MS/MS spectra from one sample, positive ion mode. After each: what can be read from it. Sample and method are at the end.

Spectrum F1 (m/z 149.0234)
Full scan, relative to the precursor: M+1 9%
65.039=95% (C5H5+ (C3O3 lost))
121.029=31% (C7H5O2+ (CO lost))
136.955=31%
149.024=100% (C8H5O3+ precursor)
Result: The ion is C8H5O3+. Estimated probability 0.99. RT 8.1 min. Energy setting: 35.

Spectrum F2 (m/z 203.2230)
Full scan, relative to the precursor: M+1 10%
58.065=16% (C3H8N+)
72.081=6% (C4H10N+)
84.081=49% (C5H10N+)
89.108=4%
112.113=100%
129.139=63% (C7H17N2+ (C3H10N2 lost))
203.224=6% (C10H27N4+ precursor)
Result: Putatively Spermine (C10H26N4, [M+H]+): NCCCNCCCCNCCCN. RT 8.1 min. Energy setting: 35.

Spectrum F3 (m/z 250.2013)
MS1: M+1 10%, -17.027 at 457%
57.034=100% (C3H5O+)
59.050=27% (C3H7O+)
67.985=5%
81.070=5% (C6H9+)
94.930=11%
99.081=8% (C6H11O+)
112.896=5%
115.076=9% (C6H11O2+)
157.123=16% (C9H17O2+ (C3H11NO2 lost))
176.876=18%
233.176=5% (C12H25O4+ (NH3 lost))
Result: Tentative composition C12H28NO4+. Estimated probability 0.67. RT 8.1 min. Energy setting: 35.
Ranked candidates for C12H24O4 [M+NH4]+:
  C=CCOCC(C)OCC(C)OCC(C)O: 0.31
  2-[2-(2-prop-2-enoxypropoxy)propoxy]propan-1-ol, C=CCOC(C)COC(C)COC(C)CO: 0.05
  none of these: 0.64

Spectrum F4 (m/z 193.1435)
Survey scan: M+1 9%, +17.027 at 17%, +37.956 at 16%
57.034=6% (C3H5O+)
59.049=100% (C3H7O+)
75.969=3%
178.893=3%
Result: The ion is C9H21O4+. Estimated probability 0.98. RT 8.1 min. Energy setting: 35.
Ranked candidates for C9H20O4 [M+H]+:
  2-[2-(2-hydroxypropoxy)propoxy]propan-1-ol, CC(O)COC(C)COC(C)CO: 0.30
  CC(CO)OCCCOCCCO (in silico): 0.03
  none of these: 0.67

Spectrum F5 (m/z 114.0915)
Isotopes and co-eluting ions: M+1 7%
55.018=1% (C3H3O+ (C3H9N lost))
55.055=1% (C4H7+ (C2H5NO lost))
67.054=2% (C5H7+ (CH5NO lost))
68.050=2% (C4H6N+ (C2H6O lost))
69.070=11% (C5H9+ (CH3NO lost))
70.065=1% (C4H8N+ (C2H4O lost))
71.086=1% (C5H11+ (HNCO lost))
72.081=1% (C4H10N+ (C2H2O lost))
79.055=12% (C6H7+ (H2O + NH3 lost))
86.097=1% (C5H12N+ (CO lost))
95.049=2%
96.081=8% (C6H10N+ (H2O lost))
97.065=3% (C6H9O+ (NH3 lost))
114.092=100% (C6H12NO+ precursor)
Result: The ion is C6H12NO+. Estimated probability 1.00. RT 8.1 min. Energy setting: 35.

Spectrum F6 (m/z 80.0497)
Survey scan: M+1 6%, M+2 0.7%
51.023=1% (C4H3+ (CH3N lost))
53.039=8% (C4H5+ (HCN lost))
63.998=1%
80.050=100% (C5H6N+ precursor)
Result: The ion is C5H6N+. Estimated probability 1.00. RT 8.1 min. Energy setting: 35.

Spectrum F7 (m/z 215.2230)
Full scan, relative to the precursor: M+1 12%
84.081=100% (C5H10N+)
112.112=15% (C7H14N+)
127.123=14% (C7H15N2+ (C4H12N2 lost))
129.139=13% (C7H17N2+ (C4H10N2 lost))
141.139=8% (C8H17N2+ (C3H10N2 lost))
146.081=6%
184.167=6%
203.033=7%
215.224=11% (C11H27N4+ precursor)
Result: Ion C11H27N4+, likely [M+H]+ of C11H26N4; structure open. Likely class: Organonitrogen compounds. Estimated probability 0.96. RT 8.1 min. Energy setting: 35.
Ranked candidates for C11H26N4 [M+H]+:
  C=NCCCNCCCCNCCCN: 0.23
  1,4,8,12-tetrazacyclopentadecane, C1CNCCCNCCNCCCNC1: 0.06
  1,4,7,11-tetrazacyclopentadecane, C1CCNCCNCCNCCCNC1: 0.04
  none of these: 0.67

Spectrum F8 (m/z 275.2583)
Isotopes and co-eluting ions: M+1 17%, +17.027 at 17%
57.070=31% (C4H9+)
59.050=100% (C3H7O+)
69.070=5% (C5H9+)
71.086=61% (C5H11+)
83.086=3%
85.102=48% (C6H13+)
99.117=2%
117.091=6% (C6H13O2+)
Result: Ion C16H35O3+, likely [M+H]+ of C16H34O3; structure open. Estimated probability 0.99. RT 8.1 min. Energy setting: 35.
Ranked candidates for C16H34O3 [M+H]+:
  1-(1-decoxypropan-2-yloxy)propan-2-ol, CCCCCCCCCCOCC(C)OCC(C)O: 0.11
  CC(C)CCCC(C)CCOCC(C)OCC(C)O (in silico): 0.08
  none of these: 0.81

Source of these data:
Source: Vibrio cholerae
Instrument: Thermo Fusion Orbitrap
Sample: material: bacterial cells; genotype: wild type; strain: N16961 background; method: hilic pos; sample source: Bacterial origin
Project: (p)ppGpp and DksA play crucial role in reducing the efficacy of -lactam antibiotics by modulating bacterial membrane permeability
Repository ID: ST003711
